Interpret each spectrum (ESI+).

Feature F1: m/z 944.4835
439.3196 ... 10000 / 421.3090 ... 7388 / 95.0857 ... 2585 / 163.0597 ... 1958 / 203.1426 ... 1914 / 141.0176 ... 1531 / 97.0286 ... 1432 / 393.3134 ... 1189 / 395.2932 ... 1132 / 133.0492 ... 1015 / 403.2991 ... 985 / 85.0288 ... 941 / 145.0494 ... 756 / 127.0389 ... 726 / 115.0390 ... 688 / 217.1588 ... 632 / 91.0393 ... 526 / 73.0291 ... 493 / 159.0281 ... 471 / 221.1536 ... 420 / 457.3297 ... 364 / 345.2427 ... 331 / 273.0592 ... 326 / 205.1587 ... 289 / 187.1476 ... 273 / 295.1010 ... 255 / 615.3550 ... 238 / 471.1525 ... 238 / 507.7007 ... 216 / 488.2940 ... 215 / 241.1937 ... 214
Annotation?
Likely formula C46H70O19 ([M+NH4]+, ion C46H74NO19+). Retention time: 6.3 min.
Assigned peaks: 73.0291 C3H5O2+; 85.0288 C4H5O2+; 91.0393 C3H7O3+; 95.0857 C7H11+; 97.0286 C5H5O2+; 115.0390 C5H7O3+; 127.0389 C6H7O3+; 133.0492 C5H9O4+; 141.0176 C6H5O4+; 145.0494 C6H9O4+; 159.0281 C6H7O5+; 163.0597 C6H11O5+; 203.1426 C14H19O+; 217.1588 C15H21O+; 221.1536 C14H21O2+; 395.2932 C27H39O2+; 403.2991 C29H39O+; 421.3090 C29H41O2+; 439.3196 C29H43O3+

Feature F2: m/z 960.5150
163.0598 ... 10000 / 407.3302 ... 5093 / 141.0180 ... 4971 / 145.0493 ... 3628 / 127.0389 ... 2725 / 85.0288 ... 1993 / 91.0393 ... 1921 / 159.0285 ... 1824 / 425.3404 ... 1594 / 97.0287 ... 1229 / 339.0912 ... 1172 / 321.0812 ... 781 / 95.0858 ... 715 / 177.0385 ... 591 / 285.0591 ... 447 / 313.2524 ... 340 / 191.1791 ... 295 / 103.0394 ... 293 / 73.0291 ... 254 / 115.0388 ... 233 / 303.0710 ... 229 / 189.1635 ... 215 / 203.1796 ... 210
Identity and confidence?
Likely formula C47H74O19 ([M+NH4]+, ion C47H78NO19+). Retention time: 6.4 min.
Assigned peaks: 85.0288 C4H5O2+; 91.0393 C3H7O3+; 95.0858 C7H11+; 97.0287 C5H5O2+; 127.0389 C6H7O3+; 141.0180 C6H5O4+; 145.0493 C6H9O4+; 159.0285 C6H7O5+; 163.0598 C6H11O5+; 321.0812 C12H17O10+; 339.0912 C12H19O11+; 407.3302 C29H43O+; 425.3404 C29H45O2+

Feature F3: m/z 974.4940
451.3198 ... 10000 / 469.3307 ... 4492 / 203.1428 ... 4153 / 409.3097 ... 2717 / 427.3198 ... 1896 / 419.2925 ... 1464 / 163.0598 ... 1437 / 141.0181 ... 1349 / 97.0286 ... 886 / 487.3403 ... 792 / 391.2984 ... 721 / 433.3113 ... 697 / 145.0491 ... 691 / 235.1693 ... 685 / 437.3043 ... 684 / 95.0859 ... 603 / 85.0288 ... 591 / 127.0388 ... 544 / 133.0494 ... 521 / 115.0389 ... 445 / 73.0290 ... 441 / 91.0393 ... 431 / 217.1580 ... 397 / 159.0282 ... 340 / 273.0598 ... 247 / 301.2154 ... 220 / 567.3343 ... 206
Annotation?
Likely formula C47H72O20 ([M+NH4]+, ion C47H76NO20+). Retention time: 6.4 min.
Assigned peaks: 73.0290 C3H5O2+; 85.0288 C4H5O2+; 91.0393 C3H7O3+; 95.0859 C7H11+; 97.0286 C5H5O2+; 115.0389 C5H7O3+; 127.0388 C6H7O3+; 133.0494 C5H9O4+; 141.0181 C6H5O4+; 145.0491 C6H9O4+; 163.0598 C6H11O5+; 203.1428 C14H19O+; 235.1693 C15H23O2+; 391.2984 C28H39O+; 409.3097 C28H41O2+; 427.3198 C28H43O3+; 433.3113 C30H41O2+; 437.3043 C29H41O3+; 451.3198 C30H43O3+; 469.3307 C30H45O4+; 487.3403 C30H47O5+

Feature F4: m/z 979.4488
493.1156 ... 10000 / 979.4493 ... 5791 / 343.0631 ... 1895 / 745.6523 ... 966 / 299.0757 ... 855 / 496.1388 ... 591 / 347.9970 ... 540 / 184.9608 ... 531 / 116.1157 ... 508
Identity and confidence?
Likely formula C47H72O20 ([M+Na]+, ion C47H72NaO20+). Class: Prenol lipids. Retention time: 6.4 min.
Structure candidates for C47H72O20 [M+Na]+, most likely first: CC1(C)CCC2(C(=O)O)C(O)CC3(C)C(=CCC4C5(C)CCC(OC6OC(C(=O)O)C(O)C(OC7OCC(O)C(O)C7O)C6OC6OC(CO)C(O)C(O)C6O)C(C)(C=O)C5CCC43C)C2C1 (48%); CC1CC(OC2OC(C(=O)O)C(O)C(OC3OCC(O)C(O)C3O)C2OC2OC(CO)C(O)C(O)C2O)C(C=O)C2CCC3(C)C(CC=C4C5CC(C)(C)CCC5(C(=O)O)C(O)CC43C)C12C (7%); CC1(C)CCC2(C(=O)O)C(O)CC3(C)C(=CCC4C5(C)CCC(OC6OC(OC=O)C(O)C(OC7OCC(O)C(O)C7O)C6OC6OC(CO)C(O)C(O)C6O)C(C)(C=O)C5CCC43C)C2C1 (5%); something else (40%)
Assigned peaks: 299.0757 C13H15O8+; 343.0631 C12H16NaO10+; 979.4493 C47H72NaO20+ (precursor)

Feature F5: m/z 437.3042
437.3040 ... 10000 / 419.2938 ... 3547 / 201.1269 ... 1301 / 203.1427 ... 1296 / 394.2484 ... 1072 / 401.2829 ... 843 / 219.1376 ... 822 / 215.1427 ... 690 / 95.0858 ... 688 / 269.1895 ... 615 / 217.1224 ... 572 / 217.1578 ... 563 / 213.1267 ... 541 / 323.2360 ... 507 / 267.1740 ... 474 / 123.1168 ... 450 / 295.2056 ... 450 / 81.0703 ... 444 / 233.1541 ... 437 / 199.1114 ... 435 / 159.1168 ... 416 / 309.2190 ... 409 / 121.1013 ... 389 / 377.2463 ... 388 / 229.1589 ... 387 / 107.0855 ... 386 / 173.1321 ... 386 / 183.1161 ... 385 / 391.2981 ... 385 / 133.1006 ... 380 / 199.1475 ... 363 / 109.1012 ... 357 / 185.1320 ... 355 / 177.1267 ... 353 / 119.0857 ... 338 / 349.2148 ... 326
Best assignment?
Ion formula C29H41O3+; adduct and structure open. Retention time: 6.5 min.
Assigned peaks: 81.0703 C6H9+; 95.0858 C7H11+; 107.0855 C8H11+; 109.1012 C8H13+; 119.0857 C9H11+; 121.1013 C9H13+; 123.1168 C9H15+; 133.1006 C10H13+; 159.1168 C12H15+; 173.1321 C13H17+; 177.1267 C12H17O+; 183.1161 C14H15+; 185.1320 C14H17+; 199.1114 C14H15O+; 199.1475 C15H19+; 201.1269 C14H17O+; 203.1427 C14H19O+; 213.1267 C15H17O+; 215.1427 C15H19O+; 217.1224 C14H17O2+; 217.1578 C15H21O+; 219.1376 C14H19O2+; 229.1589 C16H21O+; 233.1541 C15H21O2+; 267.1740 C19H23O+; 269.1895 C19H25O+; 295.2056 C21H27O+; 323.2360 C23H31O+; 349.2148 C24H29O2+ (loss of C5H12O); 377.2463 C26H33O2+ (loss of C3H8O); 391.2981 C28H39O+ (loss of CH2O2); 401.2829 C29H37O+ (loss of 2 H2O); 419.2938 C29H39O2+ (loss of H2O); 437.3040 C29H41O3+ (precursor)

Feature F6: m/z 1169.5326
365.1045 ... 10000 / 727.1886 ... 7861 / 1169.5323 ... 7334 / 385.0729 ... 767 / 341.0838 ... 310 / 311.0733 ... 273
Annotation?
Likely formula C55H86O25 ([M+Na]+, ion C55H86NaO25+). Class: Prenol lipids. Retention time: 6.5 min.
Structure candidates for C55H86O25 [M+Na]+, most likely first: Camellioside B, CC(=O)OC1C(CO)OC(OC2C(OC3CCC4(C)C(CCC5(C)C4CC=C4C6CC(C)(C)CCC6(O)C(=O)CC45C)C3(C)C)OC(C(=O)O)C(O)C2OC2OC(CO)C(O)C(O)C2OC2OC(CO)C(O)C(O)C2O)C(O)C1O (45%); Camellidin I, CC(=O)OC12CC(C)(C)CCC1C(=O)CC1(C)C2=CCC2C3(C)CCC(OC4OC(C(=O)O)C(OC5OC(CO)C(O)C(O)C5OC5OC(CO)C(O)C(O)C5O)C(O)C4OC4OC(CO)C(O)C(O)C4O)C(C)(C)C3CCC21C (9%); CC(=O)OC12CC(C)(C)CCC1C(=O)CC1(C)C2=CCC2C3(C)CCC(OC4OC(C(=O)O)C(O)C(OC5OC(CO)C(O)C(O)C5OC5OC(CO)C(O)C(O)C5O)C4OC4OC(CO)C(O)C(O)C4O)C(C)(C)C3CCC21C (5%); CC(=O)OC12CC(C)(C)CCC1C(=O)CC1(C)C2=CCC2C3(C)CCC(OC4OC(C(=O)O)C(OC5OC(CO)C(OC6OC(CO)C(O)C(O)C6O)C(O)C5O)C(O)C4OC4OC(CO)C(O)C(O)C4O)C(C)(C)C3CCC21C (3%); something else (38%)
Assigned peaks: 365.1045 C12H22NaO11+; 727.1886 C26H40NaO22+; 1169.5323 C55H86NaO25+ (precursor)

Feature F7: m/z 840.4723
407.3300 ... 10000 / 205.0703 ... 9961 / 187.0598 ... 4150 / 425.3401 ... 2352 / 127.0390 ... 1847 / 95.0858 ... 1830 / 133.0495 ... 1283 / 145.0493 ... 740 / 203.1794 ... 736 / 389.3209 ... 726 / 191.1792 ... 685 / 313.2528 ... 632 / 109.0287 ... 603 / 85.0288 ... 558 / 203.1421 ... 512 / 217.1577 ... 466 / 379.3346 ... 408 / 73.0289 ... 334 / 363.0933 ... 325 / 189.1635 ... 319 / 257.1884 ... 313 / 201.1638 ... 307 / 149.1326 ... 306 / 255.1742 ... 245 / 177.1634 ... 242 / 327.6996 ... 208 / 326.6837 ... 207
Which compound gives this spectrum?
Likely formula C43H66O15 ([M+NH4]+, ion C43H70NO15+). Retention time: 6.5 min.
Assigned peaks: 85.0288 C4H5O2+; 95.0858 C7H11+; 109.0287 C6H5O2+; 127.0390 C6H7O3+; 133.0495 C5H9O4+; 145.0493 C6H9O4+; 187.0598 C8H11O5+; 191.1792 C14H23+; 203.1794 C15H23+; 205.0703 C8H13O6+; 313.2528 C22H33O+; 379.3346 C28H43+; 389.3209 C29H41+; 407.3300 C29H43O+; 425.3401 C29H45O2+

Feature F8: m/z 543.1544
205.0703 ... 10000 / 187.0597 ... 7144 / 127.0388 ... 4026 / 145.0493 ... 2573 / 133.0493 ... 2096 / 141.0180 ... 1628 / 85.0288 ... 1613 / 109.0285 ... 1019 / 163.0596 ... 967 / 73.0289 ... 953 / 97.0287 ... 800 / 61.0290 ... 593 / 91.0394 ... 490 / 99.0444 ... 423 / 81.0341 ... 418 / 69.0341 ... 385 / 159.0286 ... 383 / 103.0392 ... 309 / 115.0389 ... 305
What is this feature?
Ion formula C20H31O17+; adduct and structure open. Class: Organooxygen compounds. Retention time: 6.5 min.
Assigned peaks: 61.0290 C2H5O2+; 73.0289 C3H5O2+; 81.0341 C5H5O+; 85.0288 C4H5O2+; 91.0394 C3H7O3+; 97.0287 C5H5O2+; 99.0444 C5H7O2+; 109.0285 C6H5O2+; 127.0388 C6H7O3+; 133.0493 C5H9O4+; 141.0180 C6H5O4+; 145.0493 C6H9O4+; 163.0596 C6H11O5+; 187.0597 C8H11O5+; 205.0703 C8H13O6+

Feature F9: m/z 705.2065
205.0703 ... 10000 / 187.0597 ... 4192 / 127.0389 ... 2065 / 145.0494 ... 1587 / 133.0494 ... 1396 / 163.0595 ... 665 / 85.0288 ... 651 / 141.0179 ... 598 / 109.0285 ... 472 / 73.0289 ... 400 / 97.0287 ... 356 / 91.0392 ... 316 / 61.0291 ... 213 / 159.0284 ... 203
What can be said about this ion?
Ion formula C26H41O22+; adduct and structure open. Class: Organooxygen compounds. Retention time: 6.5 min.
Assigned peaks: 85.0288 C4H5O2+; 109.0285 C6H5O2+; 127.0389 C6H7O3+; 133.0494 C5H9O4+; 141.0179 C6H5O4+; 145.0494 C6H9O4+; 163.0595 C6H11O5+; 187.0597 C8H11O5+; 205.0703 C8H13O6+

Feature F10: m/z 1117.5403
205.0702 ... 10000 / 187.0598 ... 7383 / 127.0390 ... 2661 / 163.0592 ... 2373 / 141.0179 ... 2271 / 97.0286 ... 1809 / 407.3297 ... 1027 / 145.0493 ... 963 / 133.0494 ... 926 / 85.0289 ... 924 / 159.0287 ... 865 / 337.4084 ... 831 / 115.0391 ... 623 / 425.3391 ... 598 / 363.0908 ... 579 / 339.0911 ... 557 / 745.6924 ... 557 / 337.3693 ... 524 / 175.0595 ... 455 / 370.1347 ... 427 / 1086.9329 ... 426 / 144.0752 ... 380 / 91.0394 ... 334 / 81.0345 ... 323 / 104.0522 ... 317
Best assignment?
Ion formula C54H85O24+; adduct and structure open. Retention time: 6.6 min.
Assigned peaks: 85.0289 C4H5O2+; 97.0286 C5H5O2+; 115.0391 C5H7O3+; 127.0390 C6H7O3+; 133.0494 C5H9O4+; 141.0179 C6H5O4+; 145.0493 C6H9O4+; 159.0287 C6H7O5+; 175.0595 C7H11O5+; 187.0598 C8H11O5+; 205.0702 C8H13O6+; 339.0911 C12H19O11+; 363.0908 C14H19O11+; 407.3297 C29H43O+

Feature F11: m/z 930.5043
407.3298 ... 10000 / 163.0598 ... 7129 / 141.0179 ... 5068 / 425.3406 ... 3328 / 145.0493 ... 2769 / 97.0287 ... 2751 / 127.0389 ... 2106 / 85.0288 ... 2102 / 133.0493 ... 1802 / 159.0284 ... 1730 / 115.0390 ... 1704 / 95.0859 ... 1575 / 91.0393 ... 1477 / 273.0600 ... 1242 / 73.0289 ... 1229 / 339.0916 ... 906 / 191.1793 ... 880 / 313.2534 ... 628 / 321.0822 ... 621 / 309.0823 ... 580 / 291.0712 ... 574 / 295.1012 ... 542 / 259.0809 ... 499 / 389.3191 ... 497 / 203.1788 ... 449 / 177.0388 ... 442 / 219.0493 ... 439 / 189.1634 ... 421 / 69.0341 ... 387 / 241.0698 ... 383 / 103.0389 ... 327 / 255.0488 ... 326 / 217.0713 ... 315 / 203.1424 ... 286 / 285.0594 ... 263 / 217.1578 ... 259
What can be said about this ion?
Likely formula C46H72O18 ([M+NH4]+, ion C46H76NO18+). Class: Prenol lipids. Retention time: 6.6 min.
Assigned peaks: 73.0289 C3H5O2+; 85.0288 C4H5O2+; 91.0393 C3H7O3+; 95.0859 C7H11+; 97.0287 C5H5O2+; 115.0390 C5H7O3+; 127.0389 C6H7O3+; 133.0493 C5H9O4+; 141.0179 C6H5O4+; 145.0493 C6H9O4+; 159.0284 C6H7O5+; 163.0598 C6H11O5+; 177.0388 C6H9O6+; 189.1634 C14H21+; 191.1793 C14H23+; 203.1788 C15H23+; 219.0493 C8H11O7+; 259.0809 C11H15O7+; 273.0600 C11H13O8+; 291.0712 C11H15O9+; 295.1012 C11H19O9+; 309.0823 C11H17O10+; 313.2534 C22H33O+; 321.0822 C12H17O10+; 339.0916 C12H19O11+; 389.3191 C29H41+; 407.3298 C29H43O+; 425.3406 C29H45O2+

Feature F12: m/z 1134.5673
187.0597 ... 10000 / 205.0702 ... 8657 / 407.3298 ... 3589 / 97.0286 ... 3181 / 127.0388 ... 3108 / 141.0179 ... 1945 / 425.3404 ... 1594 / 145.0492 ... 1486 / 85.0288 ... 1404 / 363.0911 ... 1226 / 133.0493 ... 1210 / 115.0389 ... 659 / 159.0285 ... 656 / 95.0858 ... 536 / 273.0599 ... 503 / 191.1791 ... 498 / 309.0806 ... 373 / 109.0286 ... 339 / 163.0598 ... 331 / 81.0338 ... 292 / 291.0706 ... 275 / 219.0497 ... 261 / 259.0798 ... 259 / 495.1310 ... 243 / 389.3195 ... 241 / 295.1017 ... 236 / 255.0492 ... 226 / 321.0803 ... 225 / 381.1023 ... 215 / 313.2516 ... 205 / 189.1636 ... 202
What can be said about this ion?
Likely formula C54H84O24 ([M+NH4]+, ion C54H88NO24+). Class: Prenol lipids. Retention time: 6.6 min.
Assigned peaks: 85.0288 C4H5O2+; 95.0858 C7H11+; 97.0286 C5H5O2+; 115.0389 C5H7O3+; 127.0388 C6H7O3+; 133.0493 C5H9O4+; 141.0179 C6H5O4+; 145.0492 C6H9O4+; 159.0285 C6H7O5+; 187.0597 C8H11O5+; 191.1791 C14H23+; 205.0702 C8H13O6+; 273.0599 C11H13O8+; 363.0911 C14H19O11+; 407.3298 C29H43O+; 425.3404 C29H45O2+

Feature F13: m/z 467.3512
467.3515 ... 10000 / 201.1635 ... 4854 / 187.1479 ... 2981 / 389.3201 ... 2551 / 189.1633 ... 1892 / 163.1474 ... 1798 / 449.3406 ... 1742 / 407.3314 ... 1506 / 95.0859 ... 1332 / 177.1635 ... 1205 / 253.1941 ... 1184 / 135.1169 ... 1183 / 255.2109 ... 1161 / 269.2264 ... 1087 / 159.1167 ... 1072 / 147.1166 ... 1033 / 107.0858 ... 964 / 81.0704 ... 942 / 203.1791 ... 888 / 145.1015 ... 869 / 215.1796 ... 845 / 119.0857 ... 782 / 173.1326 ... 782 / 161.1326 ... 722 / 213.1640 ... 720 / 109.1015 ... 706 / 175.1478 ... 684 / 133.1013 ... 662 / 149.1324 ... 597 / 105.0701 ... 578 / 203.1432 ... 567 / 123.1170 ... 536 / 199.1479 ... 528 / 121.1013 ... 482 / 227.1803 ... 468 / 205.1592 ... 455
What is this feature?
Ion formula C31H47O3+; adduct and structure open. Class: Prenol lipids. Retention time: 6.6 min.
Assigned peaks: 81.0704 C6H9+; 95.0859 C7H11+; 105.0701 C8H9+; 107.0858 C8H11+; 109.1015 C8H13+; 119.0857 C9H11+; 121.1013 C9H13+; 123.1170 C9H15+; 133.1013 C10H13+; 135.1169 C10H15+; 145.1015 C11H13+; 147.1166 C11H15+; 149.1324 C11H17+; 159.1167 C12H15+; 161.1326 C12H17+; 163.1474 C12H19+; 173.1326 C13H17+; 175.1478 C13H19+; 177.1635 C13H21+; 187.1479 C14H19+; 189.1633 C14H21+; 199.1479 C15H19+; 201.1635 C15H21+; 203.1432 C14H19O+; 203.1791 C15H23+; 205.1592 C14H21O+; 213.1640 C16H21+; 215.1796 C16H23+; 227.1803 C17H23+; 253.1941 C19H25+; 255.2109 C19H27+; 269.2264 C20H29+; 389.3201 C29H41+ (loss of C2H6O3); 407.3314 C29H43O+ (loss of C2H4O2); 449.3406 C31H45O2+ (loss of H2O); 467.3515 C31H47O3+ (precursor)

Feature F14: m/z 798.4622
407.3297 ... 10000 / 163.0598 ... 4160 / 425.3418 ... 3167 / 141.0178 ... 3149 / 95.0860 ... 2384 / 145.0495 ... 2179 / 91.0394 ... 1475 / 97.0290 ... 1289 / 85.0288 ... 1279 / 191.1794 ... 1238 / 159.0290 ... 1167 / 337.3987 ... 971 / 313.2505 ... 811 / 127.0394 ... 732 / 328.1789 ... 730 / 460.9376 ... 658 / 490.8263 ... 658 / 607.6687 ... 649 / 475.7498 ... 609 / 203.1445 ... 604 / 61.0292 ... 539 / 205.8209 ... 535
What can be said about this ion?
Likely formula C41H64O14 ([M+NH4]+, ion C41H68NO14+). Retention time: 6.7 min.
Assigned peaks: 61.0292 C2H5O2+; 85.0288 C4H5O2+; 91.0394 C3H7O3+; 95.0860 C7H11+; 97.0290 C5H5O2+; 127.0394 C6H7O3+; 141.0178 C6H5O4+; 145.0495 C6H9O4+; 159.0290 C6H7O5+; 163.0598 C6H11O5+; 191.1794 C14H23+; 407.3297 C29H43O+; 425.3418 C29H45O2+

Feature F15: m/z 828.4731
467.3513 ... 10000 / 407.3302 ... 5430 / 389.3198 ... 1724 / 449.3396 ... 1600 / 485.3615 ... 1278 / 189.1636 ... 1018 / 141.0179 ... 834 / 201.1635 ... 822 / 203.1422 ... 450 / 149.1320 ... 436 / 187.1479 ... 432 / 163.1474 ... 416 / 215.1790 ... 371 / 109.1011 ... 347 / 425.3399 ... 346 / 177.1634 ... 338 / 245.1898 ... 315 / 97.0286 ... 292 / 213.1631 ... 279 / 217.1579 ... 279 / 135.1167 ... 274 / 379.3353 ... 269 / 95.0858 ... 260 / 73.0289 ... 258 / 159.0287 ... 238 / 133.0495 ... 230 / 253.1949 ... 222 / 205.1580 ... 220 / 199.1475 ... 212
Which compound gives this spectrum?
Likely formula C42H66O15 ([M+NH4]+, ion C42H70NO15+). Retention time: 6.8 min.
Assigned peaks: 141.0179 C6H5O4+; 149.1320 C11H17+; 163.1474 C12H19+; 187.1479 C14H19+; 189.1636 C14H21+; 201.1635 C15H21+; 389.3198 C29H41+; 407.3302 C29H43O+; 449.3396 C31H45O2+; 467.3513 C31H47O3+; 485.3615 C31H49O4+

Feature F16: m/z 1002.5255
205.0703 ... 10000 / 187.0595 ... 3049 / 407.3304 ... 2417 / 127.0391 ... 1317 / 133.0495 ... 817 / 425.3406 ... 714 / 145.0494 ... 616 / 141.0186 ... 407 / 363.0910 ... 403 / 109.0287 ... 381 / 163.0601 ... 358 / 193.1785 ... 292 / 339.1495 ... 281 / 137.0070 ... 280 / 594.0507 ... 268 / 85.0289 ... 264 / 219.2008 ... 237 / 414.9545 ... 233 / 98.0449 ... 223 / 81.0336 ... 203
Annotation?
Likely formula C49H76O20 ([M+NH4]+, ion C49H80NO20+). Retention time: 6.8 min.
Assigned peaks: 127.0391 C6H7O3+; 133.0495 C5H9O4+; 141.0186 C6H5O4+; 145.0494 C6H9O4+; 187.0595 C8H11O5+; 205.0703 C8H13O6+; 363.0910 C14H19O11+; 407.3304 C29H43O+; 425.3406 C29H45O2+

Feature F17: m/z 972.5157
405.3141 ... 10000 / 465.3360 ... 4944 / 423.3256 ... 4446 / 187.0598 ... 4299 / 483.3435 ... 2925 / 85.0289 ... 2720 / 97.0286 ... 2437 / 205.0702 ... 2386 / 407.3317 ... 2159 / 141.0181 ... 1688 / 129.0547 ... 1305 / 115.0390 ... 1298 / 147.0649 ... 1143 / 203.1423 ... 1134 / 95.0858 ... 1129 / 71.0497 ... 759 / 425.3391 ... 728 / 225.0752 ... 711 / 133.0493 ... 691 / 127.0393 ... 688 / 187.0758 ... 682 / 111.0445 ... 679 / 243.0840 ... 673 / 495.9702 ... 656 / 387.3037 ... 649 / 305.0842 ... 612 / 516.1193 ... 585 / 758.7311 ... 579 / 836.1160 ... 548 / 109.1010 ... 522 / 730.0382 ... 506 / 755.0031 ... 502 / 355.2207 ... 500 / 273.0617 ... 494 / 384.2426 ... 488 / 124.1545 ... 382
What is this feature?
Likely formula C48H74O19 ([M+NH4]+, ion C48H78NO19+). Retention time: 6.9 min.
Assigned peaks: 71.0497 C4H7O+; 85.0289 C4H5O2+; 95.0858 C7H11+; 97.0286 C5H5O2+; 109.1010 C8H13+; 111.0445 C6H7O2+; 115.0390 C5H7O3+; 127.0393 C6H7O3+; 129.0547 C6H9O3+; 133.0493 C5H9O4+; 141.0181 C6H5O4+; 147.0649 C6H11O4+; 187.0598 C8H11O5+; 187.0758 C12H11O2+; 203.1423 C14H19O+; 205.0702 C8H13O6+; 225.0752 C11H13O5+; 273.0617 C11H13O8+; 387.3037 C29H39+; 405.3141 C29H41O+; 407.3317 C29H43O+; 423.3256 C29H43O2+; 465.3360 C31H45O3+; 516.1193 C17H26NO17+

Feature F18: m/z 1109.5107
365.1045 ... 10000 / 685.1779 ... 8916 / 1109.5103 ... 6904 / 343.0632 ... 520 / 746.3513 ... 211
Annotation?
Likely formula C53H82O23 ([M+Na]+, ion C53H82NaO23+). Class: Prenol lipids. Another ion of the same compound would help confirm this. Retention time: 6.9 min.
Assigned peaks: 343.0632 C12H16NaO10+; 365.1045 C12H22NaO11+; 685.1779 C24H38NaO21+; 1109.5103 C53H82NaO23+ (precursor)

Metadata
Organism: Camellia japonica
Instrument: Orbitrap Fusion
Study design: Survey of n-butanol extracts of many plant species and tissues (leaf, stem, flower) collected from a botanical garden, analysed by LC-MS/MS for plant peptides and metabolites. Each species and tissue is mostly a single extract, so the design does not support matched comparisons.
Setting: botanical garden, adult live plants
Material: stem
Dataset: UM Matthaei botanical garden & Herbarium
